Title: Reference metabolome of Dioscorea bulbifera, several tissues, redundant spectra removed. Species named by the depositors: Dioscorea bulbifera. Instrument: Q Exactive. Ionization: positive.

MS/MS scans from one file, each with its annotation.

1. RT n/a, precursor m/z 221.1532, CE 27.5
{"peaks": {"175.1479": [100, "C13H19+ (loss of CH2O2)"], "119.0856": [55, "C9H11+"], "221.1533": [41, "C14H21O2+ (precursor)"], "133.1011": [34, "C10H13+ (loss of C4H8O2)"], "105.0700": [21, "C8H9+"], "147.1166": [18, "C11H15+ (loss of C3H6O2)"], "161.1324": [11, "C12H17+ (loss of C2H4O2)"], "81.0704": [10, "C6H9+"], "107.0857": [10, "C8H11+"], "95.0859": [10, "C7H11+"], "91.0545": [8, "C7H7+"], "93.0703": [7, "C7H9+"], "69.0706": [6, "C5H9+"], "55.0550": [5, "C4H7+"]}}
Identity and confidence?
The ion is C14H21O2+.
Structure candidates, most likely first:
  1-oxacyclopentadeca-7,10,13-trien-2-one, O=C1CCCCC=CCC=CCC=CCO1 as [M+H]+ 0.06
  1a,1b-dihomo-jasmonic acid, CCC=CCC1C(=O)CCC1CCCC(=O)O as [M+H-H2O]+ 0.06
  C=C1CCC=C(C)CCC2CC(=O)OCC12 as [M+H]+ 0.03
  something else 0.85

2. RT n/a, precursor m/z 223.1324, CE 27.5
{"peaks": {"121.0649": [100, "C8H9O+"], "93.0703": [99, "C7H9+"], "223.1320": [67, "C13H19O3+ (precursor)"], "91.0546": [51, "C7H7+"], "105.0701": [48, "C8H9+"], "149.0958": [47, "C10H13O+ (loss of C3H6O2)"], "107.0857": [46, "C8H11+"], "205.1218": [41, "C13H17O2+ (loss of H2O)"], "95.0494": [34, "C6H7O+"], "83.0495": [34, "C5H7O+"], "159.1165": [33, "C12H15+ (loss of CH2O2 + H2O)"], "121.1013": [32, "C9H13+"], "177.1274": [32, "C12H17O+ (loss of CH2O2)"], "109.0650": [29, "C7H9O+"]}}
Identity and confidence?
The ion is C13H19O3+.

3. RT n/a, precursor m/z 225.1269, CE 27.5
{"peaks": {"225.1270": [100, "C16H17O+ (precursor)"], "182.1087": [22, "C14H14+•"], "207.1165": [20, "C16H15+ (loss of H2O)"], "155.0853": [19, "C12H11+ (loss of C4H6O)"], "183.0803": [19, "C13H11O+ (loss of C3H6)"], "197.1322": [18, "C15H17+ (loss of CO)"], "167.0853": [18, "C13H11+ (loss of C3H6O)"], "210.1036": [17, "C15H14O+•"], "169.1010": [16, "C13H13+ (loss of C3H4O)"], "195.0802": [13, "C14H11O+ (loss of C2H6)"], "192.0930": [13, "C15H12+•"], "181.1008": [12, "C14H13+ (loss of C2H4O)"], "197.0958": [11, "C14H13O+ (loss of C2H4)"], "169.0647": [10, "C12H9O+ (loss of C4H8)"]}}
Which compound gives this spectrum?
The ion is C16H17O+.

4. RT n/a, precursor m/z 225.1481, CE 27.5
{"peaks": {"151.1116": [100, "C10H15O+ (loss of C3H6O2)"], "207.1379": [99, "C13H19O2+ (loss of H2O)"], "93.0704": [45, "C7H9+"], "105.0702": [39, "C8H9+"], "107.0858": [29, "C8H11+"], "119.0856": [22, "C9H11+"], "161.1324": [19, "C12H17+ (loss of CH2O2 + H2O)"], "81.0704": [18, "C6H9+"], "91.0548": [18, "C7H7+"], "189.1275": [17, "C13H17O+ (loss of 2 H2O)"], "95.0860": [16, "C7H11+"], "69.0342": [15, "C4H5O+"], "225.1482": [15, "C13H21O3+ (precursor)"], "123.0804": [14, "C8H11O+"]}}
Annotation?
Ion C13H21O3+, likely [M+H]+ of C13H20O3; structure open.

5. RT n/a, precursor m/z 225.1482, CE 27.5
{"peaks": {"105.0701": [100, "C8H9+"], "149.0960": [90, "C10H13O+ (loss of C3H8O2)"], "119.0856": [88, "C9H11+"], "107.0858": [88, "C8H11+"], "147.1166": [84, "C11H15+ (loss of C2H6O3)"], "131.0855": [83, "C10H11+ (loss of C3H10O3)"], "225.1483": [75, "C13H21O3+ (precursor)"], "93.0703": [71, "C7H9+"], "121.1012": [66, "C9H13+"], "207.1376": [64, "C13H19O2+ (loss of H2O)"], "91.0546": [61, "C7H7+"], "189.1271": [51, "C13H17O+ (loss of 2 H2O)"], "161.1322": [46, "C12H17+ (loss of CH2O2 + H2O)"], "109.0650": [42, "C7H9O+"]}}
Best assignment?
The ion is C13H21O3+.

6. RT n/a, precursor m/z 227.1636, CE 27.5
{"peaks": {"81.0704": [100, "C6H9+"], "107.0857": [99, "C8H11+"], "99.0444": [64, "C5H7O2+"], "71.0498": [54, "C4H7O+"], "95.0860": [54, "C7H11+"], "109.1013": [51, "C8H13+"], "69.0706": [46, "C5H9+"], "93.0703": [45, "C7H9+"], "79.0548": [44, "C6H7+"], "121.1013": [43, "C9H13+"], "67.0549": [39, "C5H7+"], "105.0701": [32, "C8H9+"], "133.1010": [32, "C10H13+ (loss of C3H10O3)"], "69.0342": [32, "C4H5O+"]}}
Best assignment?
Formula only (level 4): ion C13H23O3+; adduct uncertain.

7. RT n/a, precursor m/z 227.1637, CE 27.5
{"peaks": {"95.0495": [100, "C6H7O+"], "153.0907": [30, "C9H13O2+ (loss of C4H10O)"], "99.0443": [23, "C5H7O2+"], "133.1011": [22, "C10H13+ (loss of C3H10O3)"], "209.1526": [17, "C13H21O2+ (loss of H2O)"], "99.0807": [16, "C6H11O+"], "97.0651": [16, "C6H9O+"], "71.0498": [15, "C4H7O+"], "109.0649": [14, "C7H9O+"], "227.1609": 13, "107.0856": [12, "C8H11+"], "93.0703": [10, "C7H9+"], "109.1014": [10, "C8H13+"], "121.1012": [10, "C9H13+"]}}
Which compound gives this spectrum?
The ion is C13H23O3+.

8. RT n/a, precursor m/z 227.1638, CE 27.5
{"peaks": {"97.0651": [100, "C6H9O+"], "107.0857": [15, "C8H11+"], "109.0650": [10, "C7H9O+"], "121.1012": [9, "C9H13+"], "93.0703": [9, "C7H9+"], "133.1010": [7, "C10H13+ (loss of C3H10O3)"], "95.0859": [7, "C7H11+"], "81.0704": [6, "C6H9+"], "79.0547": [6, "C6H7+"], "149.1322": [6, "C11H17+ (loss of C2H6O3)"], "109.1014": [6, "C8H13+"], "69.0706": [6, "C5H9+"], "167.0703": 5, "191.1427": [5, "C13H19O+ (loss of 2 H2O)"]}}
Annotation?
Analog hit: Testololactone | CC12CCC3C(CC=C4CC(=O)CCC43C)C1CCC(=O)O2 | [M+H]+ | delta -76.0313 | -C6H4. 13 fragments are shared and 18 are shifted. Ion C13H23O3+, neutral C13H22O3. The formula is firmer than the structure.

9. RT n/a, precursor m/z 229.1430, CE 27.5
{"peaks": {"67.0549": [100, "C5H7+"], "109.1014": [85, "C8H13+"], "229.1435": [26, "C12H21O4+ (precursor)"], "173.1172": [20, "C9H17O3+ (loss of C3H4O)"], "57.0343": [19, "C3H5O+"], "81.0704": [16, "C6H9+"], "183.1167": 15, "55.0550": [8, "C4H7+"], "91.0547": [8, "C7H7+"], "83.0860": [7, "C6H11+"], "119.0856": [6, "C9H11+"], "143.0856": [6, "C11H11+ (loss of CH10O4)"], "95.0859": [6, "C7H11+"], "59.0499": [5, "C3H7O+"]}}
Best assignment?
Ion C12H21O4+, likely [M+H]+ of C12H20O4; structure open.

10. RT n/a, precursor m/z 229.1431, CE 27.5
{"peaks": {"67.0549": [100, "C5H7+"], "109.1014": [89, "C8H13+"], "173.1171": [23, "C9H17O3+ (loss of C3H4O)"], "229.1429": [21, "C12H21O4+ (precursor)"], "57.0343": [19, "C3H5O+"], "81.0704": [16, "C6H9+"], "55.0550": [9, "C4H7+"], "183.1165": 8, "83.0860": [7, "C6H11+"], "91.0547": [7, "C7H7+"], "119.0857": [5, "C9H11+"], "59.0499": [5, "C3H7O+"], "95.0858": [4, "C7H11+"], "71.0499": 4}}
Best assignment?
Ion C12H21O4+, likely [M+H]+ of C12H20O4; structure open.

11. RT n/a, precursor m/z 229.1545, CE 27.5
{"peaks": {"229.1544": [100, "C11H21N2O3+ (precursor)"], "70.0658": [37, "C4H8N+"], "142.0862": [31, "C7H12NO2+ (loss of C4H9NO)"], "98.9757": 17, "116.9861": 16, "56.9656": 15, "134.9964": 8, "119.0190": 7, "60.0815": [7, "C3H10N+"], "58.0659": [5, "C3H8N+"], "114.0552": [4, "C5H8NO2+"], "124.0756": [3, "C7H10NO+"], "224.0795": 3, "183.1166": 2}}
What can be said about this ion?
The ion is C11H21N2O3+.
Structure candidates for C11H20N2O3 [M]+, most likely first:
  Tmap, CC(C(=O)N1CCCC1C(=O)[O-])[N+](C)(C)C 0.13
  something else 0.87

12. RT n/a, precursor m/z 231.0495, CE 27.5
{"peaks": {"69.0342": [100, "C4H5O+"], "81.0340": [50, "C5H5O+"], "85.0289": [38, "C4H5O2+"], "97.0288": [28, "C5H5O2+"], "127.0389": [25, "C6H7O3+"], "99.0444": [24, "C5H7O2+"], "109.0286": [20, "C6H5O2+"], "87.0081": [19, "C3H3O3+"], "53.0394": [14, "C4H5+"], "71.0498": [9, "C4H7O+"], "231.0496": [4, "C9H11O7+ (precursor)"], "105.0186": 4, "68.9978": 4, "57.0342": 3}}
What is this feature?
The ion is C9H11O7+.
Structure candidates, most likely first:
  O=C(O)CC(=O)OCC1OC(O)C(O)C(O)C1O as [M+H-2H2O]+ 0.44
  O=C1CC(=O)OC2C(O)C(O)OC(CO1)C2O as [M+H-H2O]+ 0.05
  something else 0.51

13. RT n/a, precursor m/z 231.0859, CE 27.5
{"peaks": {"81.0704": [100, "C6H9+"], "109.0650": [52, "C7H9O+"], "127.0753": [44, "C7H11O2+"], "87.0082": [41, "C3H3O3+"], "55.0550": [35, "C4H7+"], "69.0342": [32, "C4H5O+"], "79.0548": [30, "C6H7+"], "145.0856": [20, "C7H13O3+ (loss of C3H2O3)"], "147.0801": 16, "81.0341": [14, "C5H5O+"], "83.0496": [14, "C5H7O+"], "213.0547": 13, "83.0863": [11, "C6H11+"], "71.0499": [11, "C4H7O+"]}}
Best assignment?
The ion is C10H15O6+.

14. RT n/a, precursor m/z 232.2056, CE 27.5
{"peaks": {"232.2056": [100, "C16H26N+ (precursor)"], "203.1665": [7, "C14H21N+•"], "150.1276": [6, "C10H16N+ (loss of C6H10)"], "120.0808": [5, "C8H10N+"], "69.0341": 5, "215.0699": 5, "174.1274": [4, "C12H16N+ (loss of C4H10)"], "190.1584": [3, "C13H20N+ (loss of C3H6)"], "148.1118": [3, "C10H14N+ (loss of C6H12)"], "188.1424": [3, "C13H18N+ (loss of C3H8)"], "70.0658": [3, "C4H8N+"], "202.1590": [2, "C14H20N+ (loss of C2H6)"], "187.0748": 2, "105.0699": [2, "C8H9+"]}}
Identity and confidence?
The ion is C16H26N+.

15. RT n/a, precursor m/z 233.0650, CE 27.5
{"peaks": {"83.0497": [100, "C5H7O+"], "111.0442": [50, "C6H7O2+"], "71.0498": [39, "C4H7O+"], "85.0289": [38, "C4H5O2+"], "87.0082": [35, "C3H3O3+"], "55.0551": [18, "C4H7+"], "129.0546": [18, "C6H9O3+"], "69.0343": [14, "C4H5O+"], "105.0184": [13, "C3H5O4+"], "215.0540": [9, "C9H11O6+ (loss of H2O)"], "57.0342": [8, "C3H5O+"], "91.0546": [5, "C7H7+"], "99.0442": [5, "C5H7O2+"], "105.0701": 5}}
Annotation?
The ion is C9H13O7+.

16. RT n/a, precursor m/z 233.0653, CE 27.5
{"peaks": {"83.0497": [100, "C5H7O+"], "111.0442": [54, "C6H7O2+"], "85.0289": [35, "C4H5O2+"], "71.0498": [34, "C4H7O+"], "87.0082": [34, "C3H3O3+"], "55.0550": [22, "C4H7+"], "129.0546": [16, "C6H9O3+"], "69.0342": [14, "C4H5O+"], "105.0184": [12, "C3H5O4+"], "215.0540": [11, "C9H11O6+ (loss of H2O)"], "81.0703": [11, "C6H9+"], "57.0343": [10, "C3H5O+"], "145.1007": 9, "119.0858": 9}}
Identity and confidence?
The ion is C9H13O7+.

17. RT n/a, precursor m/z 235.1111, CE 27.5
{"peaks": {"235.1113": [100, "C17H15O+ (precursor)"], "220.0879": [38, "C16H12O+•"], "192.0930": [35, "C15H12+•"], "207.1165": [32, "C16H15+ (loss of CO)"], "205.0645": [16, "C15H9O+ (loss of C2H6)"], "191.0853": [11, "C15H11+ (loss of C2H4O)"], "202.0774": [10, "C16H10+•"], "219.0800": [10, "C16H11O+ (loss of CH4)"], "217.1009": [9, "C17H13+ (loss of H2O)"], "179.0853": [6, "C14H11+ (loss of C3H4O)"], "167.0853": [5, "C13H11+ (loss of C4H4O)"], "178.0776": [5, "C14H10+•"], "165.0696": [4, "C13H9+ (loss of C4H6O)"], "193.1006": [4, "C15H13+ (loss of C2H2O)"]}}
Which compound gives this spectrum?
The ion is C17H15O+.

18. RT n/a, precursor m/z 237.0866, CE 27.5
{"peaks": {"146.0599": [100, "C9H8NO+ (loss of C2H5NO3)"], "191.0813": [19, "C10H11N2O2+ (loss of CH2O2)"], "174.0548": [15, "C10H8NO2+ (loss of CH5NO2)"], "148.0390": [14, "C8H6NO2+ (loss of C3H7NO2)"], "130.0651": [10, "C9H8N+"], "237.0874": [9, "C11H13N2O4+ (precursor)"], "157.0759": [9, "C10H9N2+ (loss of CH4O4)"], "118.0653": [8, "C8H8N+"], "203.0811": 7, "128.0495": [6, "C9H6N+"], "136.0757": [5, "C8H10NO+"], "220.0607": [4, "C11H10NO4+ (loss of NH3)"], "173.0711": 4, "74.0244": 3}}
Best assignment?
Ion C11H13N2O4+, likely [M+H]+ of C11H12N2O4; structure open.
Structure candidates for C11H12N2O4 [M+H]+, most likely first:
  O=C(O)C1CC2(OO)c3ccccc3NC2N1 0.22
  NC(CC12OOC1Nc1ccccc12)C(=O)O 0.11
  Formylkynurenine, NC(CC(=O)c1ccccc1NC=O)C(=O)O 0.08
  O=C(O)C1CC2c3ccccc3N(O)C2(O)N1 0.07
  2-amino-3-[(3S)-3-hydroperoxyindol-3-yl]propanoic acid, NC(CC1(OO)C=Nc2ccccc21)C(=O)O 0.06
  something else 0.46

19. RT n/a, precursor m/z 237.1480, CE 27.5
{"peaks": {"135.0803": [100, "C9H11O+"], "237.1475": [58, "C14H21O3+ (precursor)"], "107.0858": [54, "C8H11+"], "81.0704": [27, "C6H9+"], "145.1010": [26, "C11H13+ (loss of C3H8O3)"], "105.0700": [25, "C8H9+"], "121.0649": [25, "C8H9O+"], "91.0546": [24, "C7H7+"], "93.0703": [24, "C7H9+"], "79.0549": [21, "C6H7+"], "219.1372": [20, "C14H19O2+ (loss of H2O)"], "55.0550": [19, "C4H7+"], "149.0960": [18, "C10H13O+ (loss of C4H8O2)"], "117.0700": [17, "C9H9+"]}}
Best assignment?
The ion is C14H21O3+.

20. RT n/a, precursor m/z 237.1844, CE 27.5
{"peaks": {"151.1115": [100, "C10H15O+ (loss of C5H10O)"], "81.0704": [83, "C6H9+"], "109.1013": [77, "C8H13+"], "127.1117": [75, "C8H15O+"], "71.0498": [68, "C4H7O+"], "107.0857": [61, "C8H11+"], "133.1010": [58, "C10H13+"], "93.0703": [52, "C7H9+"], "95.0859": [48, "C7H11+"], "105.0701": [45, "C8H9+"], "109.0651": [44, "C7H9O+"], "69.0341": [40, "C4H5O+"], "145.1011": 39, "67.0549": [37, "C5H7+"]}}
Annotation?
The ion is C15H25O2+.

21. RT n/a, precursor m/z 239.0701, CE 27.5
{"peaks": {"239.0700": [100, "C15H11O3+ (precursor)"], "211.0752": [67, "C14H11O2+ (loss of CO)"], "168.0569": [36, "C12H8O+•"], "83.0497": 33, "183.0803": [29, "C13H11O+ (loss of C2O2)"], "196.0518": [23, "C13H8O2+•"], "111.0442": 10, "153.0696": [9, "C12H9+ (loss of C3H2O3)"], "67.0549": 8, "109.1014": 8, "55.0551": 7, "95.0496": 7, "224.0464": 7, "185.0589": [6, "C12H9O2+ (loss of C3H2O)"]}}
Which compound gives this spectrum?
The ion is C15H11O3+.

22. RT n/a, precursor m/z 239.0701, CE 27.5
{"peaks": {"239.0700": [100, "C15H11O3+ (precursor)"], "211.0752": [67, "C14H11O2+ (loss of CO)"], "168.0569": [36, "C12H8O+•"], "83.0497": 33, "183.0803": [29, "C13H11O+ (loss of C2O2)"], "196.0518": [23, "C13H8O2+•"], "111.0442": 10, "153.0696": [9, "C12H9+ (loss of C3H2O3)"], "67.0549": 8, "109.1014": 8, "55.0551": 7, "95.0496": 7, "224.0464": 7, "185.0589": [6, "C12H9O2+ (loss of C3H2O)"]}}
What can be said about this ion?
The ion is C15H11O3+.

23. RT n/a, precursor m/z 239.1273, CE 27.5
{"peaks": {"135.0803": [100, "C9H11O+"], "175.1115": [32, "C12H15O+ (loss of CH2O2 + H2O)"], "137.0960": [29, "C9H13O+"], "193.1221": [27, "C12H17O2+ (loss of CH2O2)"], "105.0701": [23, "C8H9+"], "147.1165": [18, "C11H15+ (loss of C2H4O4)"], "121.0648": [17, "C8H9O+"], "221.1170": [16, "C13H17O3+ (loss of H2O)"], "107.0857": [15, "C8H11+"], "119.0855": [15, "C9H11+"], "133.1009": [15, "C10H13+"], "109.0648": [12, "C7H9O+"], "181.0860": [12, "C10H13O3+ (loss of C3H6O)"], "81.0704": [12, "C6H9+"]}}
Which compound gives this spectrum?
Ion C13H19O4+, likely [M+H]+ of C13H18O4; structure open.

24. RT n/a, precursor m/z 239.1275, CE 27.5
{"peaks": {"135.0803": [100, "C9H11O+"], "175.1116": [94, "C12H15O+ (loss of CH2O2 + H2O)"], "193.1221": [78, "C12H17O2+ (loss of CH2O2)"], "105.0701": [57, "C8H9+"], "133.1011": [52, "C10H13+"], "147.1166": [47, "C11H15+ (loss of C2H4O4)"], "121.0649": [47, "C8H9O+"], "221.1170": [45, "C13H17O3+ (loss of H2O)"], "107.0858": [42, "C8H11+"], "123.0806": [34, "C8H11O+"], "93.0703": [33, "C7H9+"], "109.0650": [33, "C7H9O+"], "119.0856": [32, "C9H11+"], "95.0858": [25, "C7H11+"]}}
Best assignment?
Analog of Burrodin (C=C1C(=O)OC2CC(C)C3C(O)CC(=O)C3(C)CC12); mass difference -26.0157, -C2H2. (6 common, 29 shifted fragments) That gives C13H18O4 ([M+H]+). Most simply C2H2 fewer, position undetermined. The scaffold is a hypothesis.

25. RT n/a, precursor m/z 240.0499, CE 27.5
{"peaks": {"124.0393": [100, "C6H6NO2+"], "240.0497": [20, "C10H10NO6+ (precursor)"], "194.1168": 4, "80.0500": 3, "96.0447": 2}}
Best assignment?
Ion C10H10NO6+, likely [M+H]+ of C10H9NO6; structure open.
Structure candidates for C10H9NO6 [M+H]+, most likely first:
  O=C(O)CC(OC(=O)c1ccncc1)C(=O)O (in silico) 0.15
  something else 0.85

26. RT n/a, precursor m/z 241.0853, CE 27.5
{"peaks": {"241.0855": [100, "C15H13O3+ (precursor)"], "181.0645": [70, "C13H9O+ (loss of C2H4O2)"], "209.0594": [33, "C14H9O2+ (loss of CH4O)"], "226.0621": [31, "C14H10O3+•"], "210.0672": [21, "C14H10O2+•"], "198.0672": [9, "C13H10O2+•"], "153.0695": [4, "C12H9+ (loss of C3H4O3)"], "170.0722": 4, "197.0600": [3, "C13H9O2+ (loss of C2H4O)"], "213.0899": [3, "C14H13O2+ (loss of CO)"], "152.0619": 3, "182.0723": 2, "195.0804": 2, "165.0697": 2}}
Best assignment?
Ion C15H13O3+, likely [M+H]+ of C15H12O3; structure open.
Structure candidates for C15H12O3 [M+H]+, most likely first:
  Plicatol B, COc1cc(O)cc2ccc3cccc(O)c3c12 0.16
  flavanthrinin, COc1cc(O)cc2ccc3cc(O)ccc3c12 0.03
  something else 0.81

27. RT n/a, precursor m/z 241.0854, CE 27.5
{"peaks": {"241.0856": [100, "C15H13O3+ (precursor)"], "181.0645": [44, "C13H9O+ (loss of C2H4O2)"], "195.0802": [42, "C14H11O+ (loss of CH2O2)"], "213.0907": [39, "C14H13O2+ (loss of CO)"], "171.0802": [39, "C12H11O+ (loss of C3H2O2)"], "226.0621": [38, "C14H10O3+•"], "55.0186": [24, "C3H3O+"], "198.0672": [20, "C13H10O2+•"], "152.0618": [20, "C12H8+•"], "209.0595": [14, "C14H9O2+ (loss of CH4O)"], "210.0676": [10, "C14H10O2+•"], "153.0698": [10, "C12H9+ (loss of C3H4O3)"], "180.0569": [10, "C13H8O+•"], "165.0699": [9, "C13H9+ (loss of C2H4O3)"]}}
Best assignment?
Ion C15H13O3+, likely [M+H]+ of C15H12O3; structure open.
Structure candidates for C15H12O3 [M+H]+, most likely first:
  Plicatol B, COc1cc(O)cc2ccc3cccc(O)c3c12 0.16
  flavanthrinin, COc1cc(O)cc2ccc3cc(O)ccc3c12 0.03
  something else 0.81

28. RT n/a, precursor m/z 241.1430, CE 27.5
{"peaks": {"177.1271": [100, "C12H17O+ (loss of CH2O2 + H2O)"], "137.0959": [79, "C9H13O+"], "107.0857": [52, "C8H11+"], "135.0803": [52, "C9H11O+"], "135.1166": [47, "C10H15+"], "149.1323": [41, "C11H17+ (loss of C2H4O4)"], "223.1326": [28, "C13H19O3+ (loss of H2O)"], "93.0702": [26, "C7H9+"], "119.0855": [25, "C9H11+"], "123.0806": [24, "C8H11O+"], "159.1167": [23, "C12H15+ (loss of CH6O4)"], "121.0648": [23, "C8H9O+"], "195.1376": [18, "C12H19O2+ (loss of CH2O2)"], "121.1011": [18, "C9H13+"]}}
Which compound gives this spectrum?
Ion C13H21O4+, likely [M+H]+ of C13H20O4; structure open.

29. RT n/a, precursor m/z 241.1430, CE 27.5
{"peaks": {"177.1272": [100, "C12H17O+ (loss of CH2O2 + H2O)"], "137.0959": [88, "C9H13O+"], "135.0804": [54, "C9H11O+"], "107.0858": [54, "C8H11+"], "135.1167": [52, "C10H15+"], "195.1167": 39, "149.1322": [36, "C11H17+ (loss of C2H4O4)"], "223.1316": 34, "121.0649": [30, "C8H9O+"], "93.0703": [30, "C7H9+"], "119.0855": [30, "C9H11+"], "123.0806": [29, "C8H11O+"], "195.1376": [28, "C12H19O2+ (loss of CH2O2)"], "159.1167": [24, "C12H15+ (loss of CH6O4)"]}}
Annotation?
Ion C13H21O4+, likely [M+H]+ of C13H20O4; structure open.

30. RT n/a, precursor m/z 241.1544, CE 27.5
{"peaks": {"241.1542": [100, "C12H21N2O3+ (precursor)"], "58.0659": [17, "C3H8N+"], "84.0813": [10, "C5H10N+"], "124.0393": [6, "C6H6NO2+"], "196.0965": [5, "C10H14NO3+ (loss of C2H7N)"], "128.1069": [4, "C7H14NO+"], "56.9655": 3, "70.0658": [3, "C4H8N+"], "116.9859": 2, "98.9755": 2, "98.0967": [2, "C6H12N+"], "69.9300": 1, "134.9964": 1, "144.1021": [1, "C7H14NO2+ (loss of C5H7NO)"]}}
What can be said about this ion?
The ion is C12H21N2O3+. Likely class: Carboxylic acids and derivatives.
Structure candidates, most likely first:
  N,N-dimethyl-prolyl-proline, C[N+]1(C)CCCC1C(=O)N1CCCC1C(=O)O as [M]+ 0.30
  CN(C)CCC=CC(=O)N1CCCC1C(=O)O as [M+H]+ (in silico) 0.03
  something else 0.67

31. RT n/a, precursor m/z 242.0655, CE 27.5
{"peaks": {"124.0393": [100, "C6H6NO2+"], "242.0656": [14, "C10H12NO6+ (precursor)"], "80.0501": [4, "C5H6N+"], "96.0449": 3}}
Annotation?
Ion C10H12NO6+, likely [M+H]+ of C10H11NO6; structure open.

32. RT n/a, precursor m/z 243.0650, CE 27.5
{"peaks": {"149.0232": [100, "C8H5O3+ (loss of C6H6O)"], "215.0701": [98, "C13H11O3+ (loss of CO)"], "243.0650": [53, "C14H11O4+ (precursor)"], "121.0285": [19, "C7H5O2+"], "197.0596": [11, "C13H9O2+ (loss of CH2O2)"], "169.0646": [9, "C12H9O+ (loss of C2H2O3)"], "141.0696": [7, "C11H9+"], "107.0496": [7, "C7H7O+"], "68.9978": [5, "C3HO2+"], "147.0441": 4, "65.0393": 3, "147.0807": 3, "173.0597": 2, "187.0755": 2}}
Best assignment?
Ion C14H11O4+, likely [M+H]+ of C14H10O4; structure open.
Structure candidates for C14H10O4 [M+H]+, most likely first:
  6-hydroxy-3-(4-hydroxyphenyl)-3H-1-benzofuran-2-one, O=C1Oc2cc(O)ccc2C1c1ccc(O)cc1 0.22
  something else 0.78

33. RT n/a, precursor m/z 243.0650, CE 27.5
{"peaks": {"149.0232": [100, "C8H5O3+ (loss of C6H6O)"], "215.0701": [98, "C13H11O3+ (loss of CO)"], "243.0650": [53, "C14H11O4+ (precursor)"], "121.0285": [19, "C7H5O2+"], "197.0596": [11, "C13H9O2+ (loss of CH2O2)"], "169.0646": [9, "C12H9O+ (loss of C2H2O3)"], "141.0696": [7, "C11H9+"], "107.0496": [7, "C7H7O+"], "68.9978": [5, "C3HO2+"], "147.0441": 4, "65.0393": 3, "147.0807": 3, "173.0597": 2, "187.0755": 2}}
What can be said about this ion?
Ion C14H11O4+, likely [M+H]+ of C14H10O4; structure open.
Structure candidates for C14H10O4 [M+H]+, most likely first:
  6-hydroxy-3-(4-hydroxyphenyl)-3H-1-benzofuran-2-one, O=C1Oc2cc(O)ccc2C1c1ccc(O)cc1 0.22
  something else 0.78
